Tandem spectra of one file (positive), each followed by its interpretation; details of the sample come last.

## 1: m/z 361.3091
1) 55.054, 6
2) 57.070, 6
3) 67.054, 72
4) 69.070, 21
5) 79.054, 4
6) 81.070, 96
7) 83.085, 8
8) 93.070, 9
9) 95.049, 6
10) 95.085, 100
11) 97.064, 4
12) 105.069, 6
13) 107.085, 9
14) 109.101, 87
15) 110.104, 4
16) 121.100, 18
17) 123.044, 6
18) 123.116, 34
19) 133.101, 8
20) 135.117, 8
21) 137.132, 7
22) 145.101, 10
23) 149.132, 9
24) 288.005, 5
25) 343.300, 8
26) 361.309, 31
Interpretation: Composition C24H41O2+; not identified further. RT = 0.2 min.
Fragment ions: 55.054: C4H7+ | 57.070: C4H9+ | 67.054: C5H7+ | 69.070: C5H9+ | 79.054: C6H7+ | 81.070: C6H9+ | 83.085: C6H11+ | 93.070: C7H9+ | 95.049: C6H7O+ | 95.085: C7H11+ | 97.064: C6H9O+ | 105.069: C8H9+ | 107.085: C8H11+ | 109.101: C8H13+ | 121.100: C9H13+ | 123.044: C7H7O2+ | 123.116: C9H15+ | 133.101: C10H13+ | 135.117: C10H15+ | 137.132: C10H17+ | 145.101: C11H13+ | 149.132: C11H17+ | 361.309: precursor

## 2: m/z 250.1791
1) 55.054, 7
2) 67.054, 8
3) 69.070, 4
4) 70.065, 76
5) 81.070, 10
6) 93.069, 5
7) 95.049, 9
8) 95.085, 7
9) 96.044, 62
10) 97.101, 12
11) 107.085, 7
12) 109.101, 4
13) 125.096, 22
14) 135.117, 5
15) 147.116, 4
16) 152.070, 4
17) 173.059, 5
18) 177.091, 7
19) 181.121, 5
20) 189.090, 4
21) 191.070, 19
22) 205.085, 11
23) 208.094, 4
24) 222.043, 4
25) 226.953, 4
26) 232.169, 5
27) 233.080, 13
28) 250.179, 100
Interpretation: Likely formula C15H23NO2 ([M+H]+, ion C15H24NO2+). RT = 0.6 min.
Structure candidates for C15H23NO2 [M+H]+, most likely first: 1-(2,3-dihydro-1H-pyrrol-1-yl)-2-methyldec-8-ene-1,3-dione, CC=CCCCCC(=O)C(C)C(=O)N1C=CCC1, p=45% | CC=CCCCCC1=C(C)C(=O)N2CCCC2O1, p=5% | none of these, p=50%
Fragment ions: 55.054: C4H7+ | 67.054: C5H7+ | 69.070: C5H9+ | 70.065: C4H8N+ | 81.070: C6H9+ | 93.069: C7H9+ | 95.049: C6H7O+ | 95.085: C7H11+ | 96.044: C5H6NO+ | 97.101: C7H13+ | 107.085: C8H11+ | 109.101: C8H13+ | 125.096: C8H13O+ | 135.117: C10H15+ | 147.116: C11H15+ | 152.070: C8H10NO2+ loss of C7H14 | 177.091: C11H13O2+ loss of C4H11N | 181.121: C11H17O2+ loss of C4H7N | 232.169: C15H22NO+ loss of H2O | 250.179: precursor

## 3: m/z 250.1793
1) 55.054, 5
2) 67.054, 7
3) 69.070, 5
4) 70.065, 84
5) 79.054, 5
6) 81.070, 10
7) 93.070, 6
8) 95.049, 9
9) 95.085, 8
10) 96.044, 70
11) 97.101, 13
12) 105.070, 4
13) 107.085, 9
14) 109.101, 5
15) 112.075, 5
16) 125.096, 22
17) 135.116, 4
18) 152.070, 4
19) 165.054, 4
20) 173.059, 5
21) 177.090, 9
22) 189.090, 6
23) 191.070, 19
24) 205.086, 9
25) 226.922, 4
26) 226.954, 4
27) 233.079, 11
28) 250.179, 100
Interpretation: Likely formula C15H23NO2 ([M+H]+, ion C15H24NO2+). RT = 1.0 min.
Structure candidates for C15H23NO2 [M+H]+, most likely first: 1-(2,3-dihydro-1H-pyrrol-1-yl)-2-methyldec-8-ene-1,3-dione, CC=CCCCCC(=O)C(C)C(=O)N1C=CCC1, p=45% | CC=CCCCCC1=C(C)C(=O)N2CCCC2O1, p=5% | none of these, p=50%
Fragment ions: 55.054: C4H7+ | 67.054: C5H7+ | 69.070: C5H9+ | 70.065: C4H8N+ | 79.054: C6H7+ | 81.070: C6H9+ | 93.070: C7H9+ | 95.049: C6H7O+ | 95.085: C7H11+ | 96.044: C5H6NO+ | 97.101: C7H13+ | 105.070: C8H9+ | 107.085: C8H11+ | 109.101: C8H13+ | 112.075: C6H10NO+ | 125.096: C8H13O+ | 135.116: C10H15+ | 152.070: C8H10NO2+ loss of C7H14 | 177.090: C11H13O2+ loss of C4H11N | 250.179: precursor

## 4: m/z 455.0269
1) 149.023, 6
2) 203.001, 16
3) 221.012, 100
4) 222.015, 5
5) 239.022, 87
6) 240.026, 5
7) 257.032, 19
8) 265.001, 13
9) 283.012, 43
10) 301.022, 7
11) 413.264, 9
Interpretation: Level 4: C18H15O12S+. RT = 1.8 min.
Fragment ions: 149.023: C8H5O3+ | 203.001: C7H7O5S+ | 221.012: C7H9O6S+ | 265.001: C8H9O8S+

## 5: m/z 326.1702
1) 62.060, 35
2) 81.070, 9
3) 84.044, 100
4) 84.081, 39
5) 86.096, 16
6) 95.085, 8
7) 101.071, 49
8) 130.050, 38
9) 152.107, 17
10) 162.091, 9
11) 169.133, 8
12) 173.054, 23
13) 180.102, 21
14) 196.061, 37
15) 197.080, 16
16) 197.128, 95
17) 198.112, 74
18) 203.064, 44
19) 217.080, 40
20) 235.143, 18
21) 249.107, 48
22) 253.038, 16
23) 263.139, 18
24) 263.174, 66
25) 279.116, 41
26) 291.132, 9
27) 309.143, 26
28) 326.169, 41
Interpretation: Composition C15H24N3O5+; not identified further. RT = 2.7 min.
Fragment ions: 62.060: C2H8NO+ | 81.070: C6H9+ | 84.044: C4H6NO+ | 84.081: C5H10N+ | 86.096: C5H12N+ | 95.085: C7H11+ | 101.071: C4H9N2O+ | 130.050: C5H8NO3+ | 152.107: C9H14NO+ | 162.091: C10H12NO+ | 169.133: C9H17N2O+ | 180.102: C10H14NO2+ | 196.061: C9H10NO4+ | 197.080: C10H13O4+ | 197.128: C10H17N2O2+ | 198.112: C10H16NO3+ | 235.143: C13H19N2O2+ loss of C2H5NO3 | 263.139: C14H19N2O3+ loss of CH5NO2 | 309.143: C15H21N2O5+ loss of NH3 | 326.169: precursor

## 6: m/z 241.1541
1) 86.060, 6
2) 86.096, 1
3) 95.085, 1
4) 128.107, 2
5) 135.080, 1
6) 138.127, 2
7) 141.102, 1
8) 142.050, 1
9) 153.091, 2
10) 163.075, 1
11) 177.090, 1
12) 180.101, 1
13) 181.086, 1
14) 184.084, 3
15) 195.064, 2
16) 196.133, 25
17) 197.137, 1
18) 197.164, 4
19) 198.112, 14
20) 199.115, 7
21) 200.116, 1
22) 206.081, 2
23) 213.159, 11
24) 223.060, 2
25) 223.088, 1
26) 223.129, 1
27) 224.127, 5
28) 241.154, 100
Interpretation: Ion formula probably C12H21N2O3+. RT = 2.9 min.
Fragment ions: 86.060: C4H8NO+ | 86.096: C5H12N+ | 95.085: C7H11+ | 128.107: C7H14NO+ | 135.080: C9H11O+ | 138.127: C9H16N+ | 141.102: C7H13N2O+ | 142.050: C6H8NO3+ loss of C6H13N | 153.091: C9H13O2+ loss of C3H8N2O | 163.075: C10H11O2+ loss of C2H10N2O | 177.090: C11H13O2+ loss of CH8N2O | 180.101: C10H14NO2+ loss of C2H7NO | 181.086: C10H13O3+ loss of C2H8N2 | 184.084: C8H12N2O3+• | 196.133: C11H18NO2+ loss of CH3NO | 197.164: C11H21N2O+ loss of CO2 | 198.112: C10H16NO3+ loss of C2H5N | 213.159: C11H21N2O2+ loss of CO | 224.127: C12H18NO3+ loss of NH3 | 241.154: precursor

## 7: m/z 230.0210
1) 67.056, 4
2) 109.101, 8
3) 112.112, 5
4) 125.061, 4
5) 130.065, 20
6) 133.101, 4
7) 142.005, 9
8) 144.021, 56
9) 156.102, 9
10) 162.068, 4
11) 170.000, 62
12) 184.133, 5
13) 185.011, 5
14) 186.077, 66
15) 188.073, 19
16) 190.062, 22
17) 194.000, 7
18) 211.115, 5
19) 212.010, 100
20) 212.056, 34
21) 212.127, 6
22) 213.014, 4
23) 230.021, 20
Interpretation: Likely formula C9H8ClNO4 ([M+H]+, ion C9H9ClNO4+). RT = 3.0 min.
Structure candidates for C9H8ClNO4 [M+H]+, most likely first: 3-(5-chloro-2-hydroxyanilino)-3-oxopropanoic acid, O=C(O)CC(=O)Nc1cc(Cl)ccc1O, p=22% | none of these, p=78%
Fragment ions: 142.005: C6H5ClNO+ loss of C3H4O3 | 144.021: C6H7ClNO+ loss of C3H2O3 | 170.000: C7H5ClNO2+ loss of C2H4O2 | 194.000: C9H5ClNO2+ loss of 2 H2O | 212.010: C9H7ClNO3+ loss of H2O | 230.021: precursor

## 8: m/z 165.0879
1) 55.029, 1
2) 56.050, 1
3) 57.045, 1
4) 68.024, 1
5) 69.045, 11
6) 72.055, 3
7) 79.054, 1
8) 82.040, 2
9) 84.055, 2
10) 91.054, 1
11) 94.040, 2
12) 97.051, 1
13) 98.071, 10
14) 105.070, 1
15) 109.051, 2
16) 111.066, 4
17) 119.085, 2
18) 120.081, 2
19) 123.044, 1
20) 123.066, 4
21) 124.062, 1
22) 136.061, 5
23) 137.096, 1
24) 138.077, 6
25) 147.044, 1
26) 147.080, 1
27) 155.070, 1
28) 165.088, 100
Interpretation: Composition C6H9N6+; not identified further. RT = 3.0 min.
Fragment ions: 55.029: C2H3N2+ | 56.050: C3H6N+ | 57.045: C2H5N2+ | 69.045: C3H5N2+ loss of C3H4N4 | 82.040: C3H4N3+ loss of C3H5N3 | 84.055: C3H6N3+ loss of C3H3N3 | 94.040: C4H4N3+ loss of C2H5N3 | 98.071: C4H8N3+ loss of C2HN3 | 109.051: C4H5N4+ loss of C2H4N2 | 111.066: C4H7N4+ loss of C2H2N2 | 123.066: C5H7N4+ loss of CH2N2 | 136.061: C5H6N5+ loss of CH3N | 138.077: C5H8N5+ loss of HCN | 165.088: precursor

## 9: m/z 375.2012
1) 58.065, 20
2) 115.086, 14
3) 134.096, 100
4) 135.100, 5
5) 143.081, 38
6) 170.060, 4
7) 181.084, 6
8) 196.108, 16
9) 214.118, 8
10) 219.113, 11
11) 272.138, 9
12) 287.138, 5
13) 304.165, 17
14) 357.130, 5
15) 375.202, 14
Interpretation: Likely formula C19H26N4O4 ([M+H]+, ion C19H27N4O4+). RT = 3.5 min.
Fragment ions: 58.065: C3H8N+ | 115.086: C5H11N2O+ | 134.096: C9H12N+ | 143.081: C6H11N2O2+ | 170.060: C11H8NO+ | 196.108: C9H14N3O2+ | 214.118: C9H16N3O3+ | 219.113: C12H15N2O2+ | 272.138: C15H18N3O2+ | 287.138: C16H19N2O3+ loss of C3H8N2O | 304.165: C16H22N3O3+ loss of C3H5NO | 375.202: precursor

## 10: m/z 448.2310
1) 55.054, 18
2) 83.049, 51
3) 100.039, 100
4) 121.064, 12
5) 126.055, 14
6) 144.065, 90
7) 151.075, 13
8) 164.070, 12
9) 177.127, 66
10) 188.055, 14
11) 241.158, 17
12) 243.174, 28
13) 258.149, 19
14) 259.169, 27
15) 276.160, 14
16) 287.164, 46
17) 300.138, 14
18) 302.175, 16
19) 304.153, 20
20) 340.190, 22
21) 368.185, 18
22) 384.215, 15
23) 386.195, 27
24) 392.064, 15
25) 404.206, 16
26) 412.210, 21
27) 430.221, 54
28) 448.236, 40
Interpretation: Likely formula C24H33NO7 ([M+H]+, ion C24H34NO7+). RT = 3.8 min.
Fragment ions: 55.054: C4H7+ | 83.049: C5H7O+ | 100.039: C4H6NO2+ | 121.064: C8H9O+ | 126.055: C6H8NO2+ | 144.065: C6H10NO3+ | 151.075: C9H11O2+ | 164.070: C9H10NO2+ | 177.127: C12H17O+ | 188.055: C7H10NO5+ | 241.158: C17H21O+ | 243.174: C17H23O+ | 258.149: C16H20NO2+ | 259.169: C17H23O2+ | 276.160: C16H22NO3+ | 287.164: C18H23O3+ | 300.138: C21H18NO+ | 302.175: C18H24NO3+ | 304.153: C17H22NO4+ | 340.190: C21H26NO3+ | 368.185: C22H26NO4+ loss of C2H8O3 | 384.215: C23H30NO4+ loss of CH2O2 + H2O | 386.195: C22H28NO5+ loss of C2H6O2 | 404.206: C22H30NO6+ loss of C2H4O | 412.210: C24H30NO5+ loss of 2 H2O | 430.221: C24H32NO6+ loss of H2O | 448.236: precursor

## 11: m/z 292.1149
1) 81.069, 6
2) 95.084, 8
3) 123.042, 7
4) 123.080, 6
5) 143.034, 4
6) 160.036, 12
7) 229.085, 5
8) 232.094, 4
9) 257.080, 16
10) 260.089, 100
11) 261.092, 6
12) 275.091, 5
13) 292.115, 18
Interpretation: Likely formula C13H19NO5 ([M+Na]+, ion C13H19NNaO5+). RT = 4.1 min.
Fragment ions: 123.042: C5H8NaO2+ | 123.080: C8H11O+ | 143.034: C6H7O4+ | 160.036: C7H7NNaO2+ | 232.094: C11H15NNaO3+ loss of C2H4O2 | 260.089: C12H15NNaO4+ loss of CH4O | 292.115: precursor

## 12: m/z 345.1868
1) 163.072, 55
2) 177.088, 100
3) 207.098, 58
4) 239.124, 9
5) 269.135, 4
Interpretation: Composition C13H25N6O5+; not identified further. Another ion of the same compound would help confirm this. RT = 4.4 min.
Fragment ions: 163.072: C6H7N6+ | 177.088: C7H9N6+ | 239.124: C9H15N6O2+ | 269.135: C10H17N6O3+ loss of C3H8O2

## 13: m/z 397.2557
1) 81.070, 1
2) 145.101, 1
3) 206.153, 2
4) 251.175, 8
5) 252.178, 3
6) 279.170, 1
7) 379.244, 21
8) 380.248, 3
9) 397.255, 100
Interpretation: Likely formula C20H38O6 ([M+Na]+, ion C20H38NaO6+). Class: Prenol lipids. RT = 4.4 min.
Fragment ions: 81.070: C6H9+ | 145.101: C11H13+ | 379.244: C20H36NaO5+ loss of H2O | 397.255: precursor

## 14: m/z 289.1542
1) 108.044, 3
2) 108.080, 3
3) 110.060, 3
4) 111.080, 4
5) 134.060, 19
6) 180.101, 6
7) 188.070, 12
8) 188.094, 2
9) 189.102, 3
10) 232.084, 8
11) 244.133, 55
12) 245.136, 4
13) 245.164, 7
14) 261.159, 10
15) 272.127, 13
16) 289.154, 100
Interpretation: Likely formula C16H20N2O3 ([M+H]+, ion C16H21N2O3+). RT = 4.4 min.
Fragment ions: 108.044: C6H6NO+ | 108.080: C7H10N+ | 110.060: C6H8NO+ | 111.080: C7H11O+ | 134.060: C8H8NO+ | 180.101: C10H14NO2+ | 188.070: C11H10NO2+ | 189.102: C11H13N2O+ | 232.084: C12H12N2O3+• | 244.133: C15H18NO2+ loss of CH3NO | 245.164: C15H21N2O+ loss of CO2 | 261.159: C15H21N2O2+ loss of CO | 272.127: C16H18NO3+ loss of NH3 | 289.154: precursor

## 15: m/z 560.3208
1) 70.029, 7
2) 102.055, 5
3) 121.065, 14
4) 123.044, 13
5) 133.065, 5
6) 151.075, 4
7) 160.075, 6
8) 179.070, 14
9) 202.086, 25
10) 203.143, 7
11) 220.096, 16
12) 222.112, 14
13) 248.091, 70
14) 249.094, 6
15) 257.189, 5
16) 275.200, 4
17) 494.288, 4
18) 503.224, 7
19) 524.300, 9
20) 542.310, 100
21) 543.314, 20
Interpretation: Likely formula C31H45NO8 ([M+H]+, ion C31H46NO8+). RT = 4.5 min.
Fragment ions: 70.029: C3H4NO+ | 102.055: C4H8NO2+ | 121.065: C8H9O+ | 123.044: C7H7O2+ | 133.065: C9H9O+ | 151.075: C9H11O2+ | 160.075: C10H10NO+ | 179.070: C10H11O3+ | 202.086: C12H12NO2+ | 203.143: C14H19O+ | 220.096: C12H14NO3+ | 222.112: C12H16NO3+ | 248.091: C13H14NO4+ | 257.189: C18H25O+ | 275.200: C18H27O2+ | 494.288: C30H40NO5+ loss of CH6O3 | 524.300: C31H42NO6+ loss of 2 H2O | 542.310: C31H44NO7+ loss of H2O

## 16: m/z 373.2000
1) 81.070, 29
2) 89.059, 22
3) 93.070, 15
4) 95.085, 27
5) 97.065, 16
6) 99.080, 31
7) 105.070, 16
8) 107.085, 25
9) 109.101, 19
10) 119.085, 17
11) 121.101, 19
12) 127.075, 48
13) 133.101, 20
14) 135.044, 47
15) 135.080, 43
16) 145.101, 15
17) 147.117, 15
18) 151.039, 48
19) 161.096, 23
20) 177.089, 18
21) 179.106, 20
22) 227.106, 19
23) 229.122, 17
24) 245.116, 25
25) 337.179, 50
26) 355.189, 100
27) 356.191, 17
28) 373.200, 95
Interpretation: Composition C22H29O5+; not identified further. RT = 4.6 min.
Fragment ions: 81.070: C6H9+ | 93.070: C7H9+ | 95.085: C7H11+ | 97.065: C6H9O+ | 99.080: C6H11O+ | 105.070: C8H9+ | 107.085: C8H11+ | 109.101: C8H13+ | 119.085: C9H11+ | 121.101: C9H13+ | 127.075: C7H11O2+ | 133.101: C10H13+ | 135.044: C8H7O2+ | 135.080: C9H11O+ | 145.101: C11H13+ | 147.117: C11H15+ | 151.039: C8H7O3+ | 161.096: C11H13O+ | 179.106: C11H15O2+ | 227.106: C15H15O2+ | 229.122: C15H17O2+ | 245.116: C15H17O3+ | 337.179: C22H25O3+ loss of 2 H2O | 355.189: C22H27O4+ loss of H2O | 373.200: precursor

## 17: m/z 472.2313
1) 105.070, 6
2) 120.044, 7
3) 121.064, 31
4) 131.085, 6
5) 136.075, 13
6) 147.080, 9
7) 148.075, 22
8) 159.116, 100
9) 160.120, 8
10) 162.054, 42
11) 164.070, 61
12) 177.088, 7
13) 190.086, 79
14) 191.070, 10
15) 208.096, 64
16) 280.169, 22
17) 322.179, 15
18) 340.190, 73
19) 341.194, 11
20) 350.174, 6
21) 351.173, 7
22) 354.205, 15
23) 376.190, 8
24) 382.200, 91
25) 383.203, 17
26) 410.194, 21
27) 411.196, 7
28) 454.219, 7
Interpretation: Composition C26H34NO7+; not identified further. RT = 4.7 min.
Fragment ions: 105.070: C8H9+ | 120.044: C7H6NO+ | 121.064: C8H9O+ | 131.085: C10H11+ | 136.075: C8H10NO+ | 147.080: C10H11O+ | 148.075: C9H10NO+ | 159.116: C12H15+ | 162.054: C9H8NO2+ | 164.070: C9H10NO2+ | 190.086: C11H12NO2+ | 191.070: C11H11O3+ | 208.096: C11H14NO3+ | 280.169: C19H22NO+ | 322.179: C21H24NO2+ | 340.190: C21H26NO3+ | 350.174: C22H24NO3+ | 354.205: C22H28NO3+ | 376.190: C24H26NO3+ loss of C2H8O4 | 382.200: C23H28NO4+ loss of C3H6O3 | 410.194: C24H28NO5+ loss of C2H6O2

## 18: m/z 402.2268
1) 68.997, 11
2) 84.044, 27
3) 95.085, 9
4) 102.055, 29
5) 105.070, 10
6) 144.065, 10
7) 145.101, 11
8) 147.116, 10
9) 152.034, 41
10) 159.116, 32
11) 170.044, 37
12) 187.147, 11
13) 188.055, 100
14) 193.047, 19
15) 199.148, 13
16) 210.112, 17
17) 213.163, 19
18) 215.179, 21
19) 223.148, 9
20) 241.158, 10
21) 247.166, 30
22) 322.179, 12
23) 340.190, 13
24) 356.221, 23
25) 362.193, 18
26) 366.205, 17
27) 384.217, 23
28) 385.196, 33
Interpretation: Likely formula C23H31NO5 ([M+H]+, ion C23H32NO5+). RT = 4.7 min.
Fragment ions: 68.997: C3HO2+ | 84.044: C4H6NO+ | 95.085: C7H11+ | 102.055: C4H8NO2+ | 105.070: C8H9+ | 144.065: C6H10NO3+ | 145.101: C11H13+ | 147.116: C11H15+ | 152.034: C7H6NO3+ | 159.116: C12H15+ | 170.044: C7H8NO4+ | 187.147: C14H19+ | 188.055: C7H10NO5+ | 199.148: C15H19+ | 210.112: C11H16NO3+ | 213.163: C16H21+ | 215.179: C16H23+ | 223.148: C17H19+ | 241.158: C17H21O+ | 322.179: C21H24NO2+ loss of C2H8O3 | 340.190: C21H26NO3+ loss of C2H6O2 | 356.221: C22H30NO3+ loss of CH2O2 | 366.205: C23H28NO3+ loss of 2 H2O

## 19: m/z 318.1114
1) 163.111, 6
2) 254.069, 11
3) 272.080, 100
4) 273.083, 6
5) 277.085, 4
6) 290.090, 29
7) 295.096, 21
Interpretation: Unassigned. RT = 4.8 min

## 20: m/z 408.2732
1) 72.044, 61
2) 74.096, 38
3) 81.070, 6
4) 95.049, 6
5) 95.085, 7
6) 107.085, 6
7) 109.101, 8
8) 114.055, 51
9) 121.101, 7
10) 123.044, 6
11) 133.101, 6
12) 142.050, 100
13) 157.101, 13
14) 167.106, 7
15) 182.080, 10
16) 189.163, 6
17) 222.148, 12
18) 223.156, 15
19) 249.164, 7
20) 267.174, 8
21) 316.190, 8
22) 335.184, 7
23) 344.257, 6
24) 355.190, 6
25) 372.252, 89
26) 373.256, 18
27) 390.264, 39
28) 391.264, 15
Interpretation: Composition C23H38NO5+; not identified further. RT = 4.8 min.
Fragment ions: 72.044: C3H6NO+ | 74.096: C4H12N+ | 81.070: C6H9+ | 95.049: C6H7O+ | 95.085: C7H11+ | 107.085: C8H11+ | 109.101: C8H13+ | 114.055: C5H8NO2+ | 121.101: C9H13+ | 123.044: C7H7O2+ | 133.101: C10H13+ | 142.050: C6H8NO3+ | 157.101: C12H13+ | 167.106: C10H15O2+ | 182.080: C9H12NO3+ | 189.163: C14H21+ | 222.148: C13H20NO2+ | 223.156: C13H21NO2+• | 335.184: C19H27O5+ loss of C4H11N | 344.257: C22H34NO2+ loss of CH2O2 + H2O | 372.252: C23H34NO3+ loss of 2 H2O | 390.264: C23H36NO4+ loss of H2O

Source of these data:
Species: Alternaria
Acquired on: Q Exactive
Preparation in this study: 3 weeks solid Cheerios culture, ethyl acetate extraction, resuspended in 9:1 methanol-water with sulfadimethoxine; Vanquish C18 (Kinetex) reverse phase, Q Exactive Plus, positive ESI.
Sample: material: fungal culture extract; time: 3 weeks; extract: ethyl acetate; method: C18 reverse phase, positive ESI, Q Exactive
Title: Chemical and Genetic Fungal Diversity
MassIVE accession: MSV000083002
